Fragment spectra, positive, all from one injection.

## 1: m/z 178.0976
59.0496/47 (C3H7O+ (loss of C6H5N3)); 73.0287/20; 88.0215/32; 95.0602/20 (C5H7N2+ (loss of C4H5NO)); 126.0662/84 (C5H8N3O+ (loss of C4H4))
136.0870/33 (C7H10N3+ (loss of C2H2O)); 137.0710/37 (C7H9N2O+ (loss of C2H3N)); 138.0661/28 (C6H8N3O+ (loss of C3H4)); 161.0712/26 (C9H9N2O+ (loss of NH3)); 178.0971/100 (C9H12N3O+ precursor)
ID: Ion formula C9H12N3O+; adduct and structure open. Eluted at 6.2 min.

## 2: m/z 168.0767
85.0398/15 (C3H5N2O+ (loss of C4H5NO)); 125.0710/6 (C6H9N2O+ (loss of HNCO)); 125.0821/22; 126.0663/36 (C5H8N3O+ (loss of C2H2O)); 126.0768/5
127.0501/7 (C5H7N2O2+ (loss of C2H3N)); 127.0613/11; 150.0662/100 (C7H8N3O+ (loss of H2O)); 151.0702/9; 168.0768/90 (C7H10N3O2+ precursor)
ID: Likely formula C7H9N3O2 ([M+H]+, ion C7H10N3O2+). Eluted at 6.2 min.
Chance of each structure for C7H9N3O2 [M+H]+: N-(6-methoxypyrimidin-4-yl)acetamide, COc1cc(NC(C)=O)ncn1: 6%; CC(=O)c1c(N)nc(C)[nH]c1=O (in silico): 4%; N-(2-methyl-6-oxo-1H-pyrimidin-4-yl)acetamide, CC(=O)Nc1cc(=O)[nH]c(C)n1 (in silico): 3%; none of these: 87%

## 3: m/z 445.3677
69.0703/18 (C5H9+); 83.0857/11 (C6H11+); 97.1012/8 (C7H13+); 164.0834/7; 165.0912/100 (C10H13O2+)
166.0945/9; 191.1066/7 (C12H15O2+); 205.1225/15 (C13H17O2+); 427.3571/11 (C29H47O2+ (loss of H2O)); 428.3644/26 (C29H48O2+•)
ID: Ion formula C29H49O3+; adduct and structure open. Class: Prenol lipids. Eluted at 6.3 min.

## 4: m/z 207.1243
73.0651/6 (C4H9O+ (loss of C6H6N4)); 83.0606/13 (C4H7N2+ (loss of C6H8N2O)); 115.9642/8; 124.0870/20 (C6H10N3+ (loss of C4H5NO)); 148.0869/18 (C8H10N3+ (loss of C2H5NO))
149.0710/17 (C8H9N2O+ (loss of C2H6N2)); 165.1136/100 (C8H13N4+ (loss of C2H2O)); 166.0977/21 (C8H12N3O+ (loss of C2H3N)); 166.1170/9; 207.1245/24 (C10H15N4O+ precursor)
ID: Ion formula C10H15N4O+; adduct and structure open. Eluted at 6.3 min.

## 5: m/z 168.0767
59.0609/6 (C2H7N2+ (loss of C5H3NO2)); 85.0398/14 (C3H5N2O+ (loss of C4H5NO)); 125.0711/5 (C6H9N2O+ (loss of HNCO)); 125.0822/20; 126.0662/35 (C5H8N3O+ (loss of C2H2O))
127.0502/6 (C5H7N2O2+ (loss of C2H3N)); 127.0614/10; 150.0662/100 (C7H8N3O+ (loss of H2O)); 151.0700/7; 168.0768/85 (C7H10N3O2+ precursor)
ID: Likely formula C7H9N3O2 ([M+H]+, ion C7H10N3O2+). Eluted at 6.5 min.
Chance of each structure for C7H9N3O2 [M+H]+: N-(6-methoxypyrimidin-4-yl)acetamide, COc1cc(NC(C)=O)ncn1: 6%; CC(=O)c1c(N)nc(C)[nH]c1=O (in silico): 4%; N-(2-methyl-6-oxo-1H-pyrimidin-4-yl)acetamide, CC(=O)Nc1cc(=O)[nH]c(C)n1 (in silico): 3%; none of these: 87%

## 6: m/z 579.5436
281.2937/33 (C18H37N2+); 282.2783/100 (C18H36NO+); 283.2827/23; 296.2945/7 (C19H38NO+); 299.3050/17 (C18H39N2O+)
310.3093/10 (C20H40NO+); 323.3050/49 (C20H39N2O+); 324.2879/95 (C20H38NO2+); 325.2928/11; 579.5467/22 (C36H71N2O3+ precursor)
ID: Likely formula C36H70N2O3 ([M+H]+, ion C36H71N2O3+). Eluted at 6.6 min.
Chance of each structure for C36H70N2O3 [M+H]+: CCCCCCCCCCCCCCCC(=O)NCCN(C(C)=O)C(=O)CCCCCCCCCCCCCCC (in silico): 22%; none of these: 78%

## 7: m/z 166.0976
84.0445/7 (C4H6NO+ (loss of C4H6N2)); 85.0398/7 (C3H5N2O+ (loss of C5H7N)); 124.0870/100 (C6H10N3+ (loss of C2H2O)); 125.0709/12 (C6H9N2O+ (loss of C2H3N)); 125.0821/8
125.0905/7; 126.0662/7 (C5H8N3O+ (loss of C3H4)); 149.0711/7 (C8H9N2O+ (loss of NH3)); 166.0976/45 (C8H12N3O+ precursor)
ID: Ion formula C8H12N3O+; adduct and structure open. Class: Organonitrogen compounds. Eluted at 6.6 min.

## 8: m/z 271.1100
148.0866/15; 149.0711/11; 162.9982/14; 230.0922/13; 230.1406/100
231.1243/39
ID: Unassigned. Eluted at 6.7 min.

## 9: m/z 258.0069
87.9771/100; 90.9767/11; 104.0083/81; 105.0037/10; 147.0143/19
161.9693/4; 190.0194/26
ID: Not annotated. Eluted at 6.8 min.

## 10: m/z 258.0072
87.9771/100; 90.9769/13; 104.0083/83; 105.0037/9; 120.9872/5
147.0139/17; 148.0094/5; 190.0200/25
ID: No annotation. Eluted at 7.0 min.

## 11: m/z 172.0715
72.0447/7 (C3H6NO+ (loss of C3H4N2O2)); 89.0711/8 (C3H9N2O+ (loss of C3HNO2)); 130.0612/100 (C4H8N3O2+ (loss of C2H2O)); 131.0815/6
ID: Likely formula C6H9N3O3 ([M+H]+, ion C6H10N3O3+). Eluted at 7.0 min.

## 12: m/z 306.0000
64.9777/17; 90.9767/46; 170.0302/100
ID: Unknown. Eluted at 7.0 min.

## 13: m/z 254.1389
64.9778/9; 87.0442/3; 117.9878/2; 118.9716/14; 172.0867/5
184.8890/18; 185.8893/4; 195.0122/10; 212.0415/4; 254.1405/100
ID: No confident match or formula. Eluted at 7.0 min.

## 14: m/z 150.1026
68.0498/9 (C4H6N+ (loss of C4H6N2)); 83.0606/7 (C4H7N2+ (loss of C4H5N)); 108.0557/6 (C5H6N3+ (loss of C3H6)); 109.0761/33 (C6H9N2+ (loss of C2H3N)); 110.0603/8
110.0841/19; 123.0918/7 (C7H11N2+ (loss of HCN)); 133.0761/19 (C8H9N2+ (loss of NH3)); 134.0710/7 (C7H8N3+ (loss of CH4)); 150.1025/100 (C8H12N3+ precursor)
ID: Ion formula C8H12N3+; adduct and structure open. Eluted at 7.0 min.

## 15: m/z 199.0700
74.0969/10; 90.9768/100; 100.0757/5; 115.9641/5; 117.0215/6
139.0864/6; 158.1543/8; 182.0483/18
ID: Not annotated. Eluted at 7.1 min.

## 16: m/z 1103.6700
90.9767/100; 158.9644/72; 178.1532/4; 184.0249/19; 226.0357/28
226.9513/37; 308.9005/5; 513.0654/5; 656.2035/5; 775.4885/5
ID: No confident match or formula. Eluted at 7.1 min.

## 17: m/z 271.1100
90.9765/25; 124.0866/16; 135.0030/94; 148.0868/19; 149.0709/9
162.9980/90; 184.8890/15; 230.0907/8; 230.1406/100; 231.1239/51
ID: No confident match or formula. Eluted at 7.2 min.

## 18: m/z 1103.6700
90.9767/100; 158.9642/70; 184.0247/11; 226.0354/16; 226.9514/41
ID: No annotation. Eluted at 7.3 min.

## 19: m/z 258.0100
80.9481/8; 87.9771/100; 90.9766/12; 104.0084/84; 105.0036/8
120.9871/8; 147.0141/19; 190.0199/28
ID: Not annotated. Eluted at 7.4 min.

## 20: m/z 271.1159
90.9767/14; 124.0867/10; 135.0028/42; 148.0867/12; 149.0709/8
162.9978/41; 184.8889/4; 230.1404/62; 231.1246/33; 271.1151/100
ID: No annotation. Eluted at 7.4 min.

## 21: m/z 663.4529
57.0705/36; 327.0782/30 (C18H16O4P+); 383.1400/56 (C22H24O4P+); 439.2032/63 (C26H32O4P+); 440.2075/15
495.2657/100 (C30H40O4P+ (loss of C12H24)); 496.2674/35; 551.3282/58 (C34H48O4P+ (loss of C8H16)); 552.3326/22; 607.3933/31 (C38H56O4P+ (loss of C4H8))
ID: Neutral formula C42H63O4P ([M+H]+); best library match Tris(2,4-di-tert-butylphenyl)phosphate, SMILES CC(C)(C)c1ccc(OP(=O)(Oc2ccc(C(C)(C)C)cc2C(C)(C)C)Oc2ccc(C(C)(C)C)cc2C(C)(C)C)c(C(C)(C)C)c1. Belongs to Organic acids and derivatives / Organic phosphoric acids and derivatives. Eluted at 7.4 min.

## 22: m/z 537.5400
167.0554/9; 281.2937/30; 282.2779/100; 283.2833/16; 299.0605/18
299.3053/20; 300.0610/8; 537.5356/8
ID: Not annotated. Eluted at 7.5 min.

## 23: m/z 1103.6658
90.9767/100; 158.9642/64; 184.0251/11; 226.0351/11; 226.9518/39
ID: Not annotated. Eluted at 7.5 min.

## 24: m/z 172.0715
59.0608/6 (C2H7N2+ (loss of C4H3NO3)); 72.0447/8 (C3H6NO+ (loss of C3H4N2O2)); 89.0711/11 (C3H9N2O+ (loss of C3HNO2)); 130.0612/100 (C4H8N3O2+ (loss of C2H2O)); 131.0656/5
131.0814/8; 172.0721/5 (C6H10N3O3+ precursor)
ID: Likely formula C6H9N3O3 ([M+H]+, ion C6H10N3O3+). Eluted at 7.5 min.
Chance of each structure for C6H9N3O3 [M+H]+: CC(=O)NC1CNC(=O)NC1=O (in silico): 9%; N-(4-methyl-2,5-dioxoimidazolidin-4-yl)acetamide, CC(=O)NC1(C)NC(=O)NC1=O: 8%; N-[(2,5-dioxoimidazolidin-4-yl)methyl]acetamide, CC(=O)NCC1NC(=O)NC1=O: 7%; N-(3-methyl-2,5-dioxoimidazolidin-4-yl)acetamide, CC(=O)NC1C(=O)NC(=O)N1C: 5%; none of these: 71%

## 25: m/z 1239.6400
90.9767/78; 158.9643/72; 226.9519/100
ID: Not annotated. Eluted at 7.6 min.

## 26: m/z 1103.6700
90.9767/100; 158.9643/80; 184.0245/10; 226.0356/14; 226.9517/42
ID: No annotation. Eluted at 7.6 min.

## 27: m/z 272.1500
124.0870/5 (C6H10N3+ (loss of C8H8N2O)); 148.0868/6 (C8H10N3+ (loss of C6H8N2O)); 149.0711/5 (C8H9N2O+ (loss of C6H9N3)); 189.1140/4 (C10H13N4+ (loss of C4H5NO)); 213.1138/3 (C12H13N4+ (loss of C2H5NO))
230.1404/50 (C12H16N5+ (loss of C2H2O)); 231.1242/24 (C12H15N4O+ (loss of C2H3N)); 231.1441/6; 232.1276/3; 272.1503/100 (C14H18N5O+ precursor)
ID: Ion formula C14H18N5O+; adduct and structure open. Another ion of the same compound would help confirm this. Eluted at 7.7 min.

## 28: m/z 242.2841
57.0704/27 (C4H9+ (loss of C12H27N)); 59.0608/4; 71.0859/22 (C5H11+ (loss of C11H25N)); 85.1013/10 (C6H13+ (loss of C10H23N)); 90.9768/11
106.9507/21; 107.9671/4; 201.1139/3; 226.1343/4; 242.2843/100 (C16H36N+ precursor)
ID: Ion formula C16H36N+; adduct and structure open. Class: Organonitrogen compounds. Eluted at 7.7 min.

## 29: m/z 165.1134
83.0605/49 (C4H7N2+ (loss of C4H6N2)); 107.0604/34 (C6H7N2+ (loss of C2H6N2)); 123.0917/8 (C7H11N2+ (loss of CH2N2)); 124.0869/100 (C6H10N3+ (loss of C2H3N)); 125.0711/10
125.0820/44 (C5H9N4+ (loss of C3H4)); 147.0917/12; 148.0869/82 (C8H10N3+ (loss of NH3)); 149.0820/8 (C7H9N4+ (loss of CH4)); 165.1136/92 (C8H13N4+ precursor)
ID: Ion formula C8H13N4+; adduct and structure open. Eluted at 7.7 min.

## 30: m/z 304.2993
58.0657/17 (C3H8N+); 90.9767/17; 91.0543/50 (C7H7+); 92.0575/4; 101.0711/4
212.2374/26 (C14H30N+ (loss of C7H8)); 213.2408/4; 304.2994/100 (C21H38N+ precursor)
ID: [M]+ of C21H38N: Benzododecinium, CCCCCCCCCCCC[N+](C)(C)Cc1ccccc1, or an isomer much like it. Class: Benzene and substituted derivatives. Eluted at 7.7 min.
Chance of each structure for C21H38N [M]+: Benzododecinium, CCCCCCCCCCCC[N+](C)(C)Cc1ccccc1: 47%; none of these: 53%

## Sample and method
Organism or sample type: Rattus norvegicus
Acquired on: Q Exactive
Sample: material: feces
Data set: ONR RatStudy
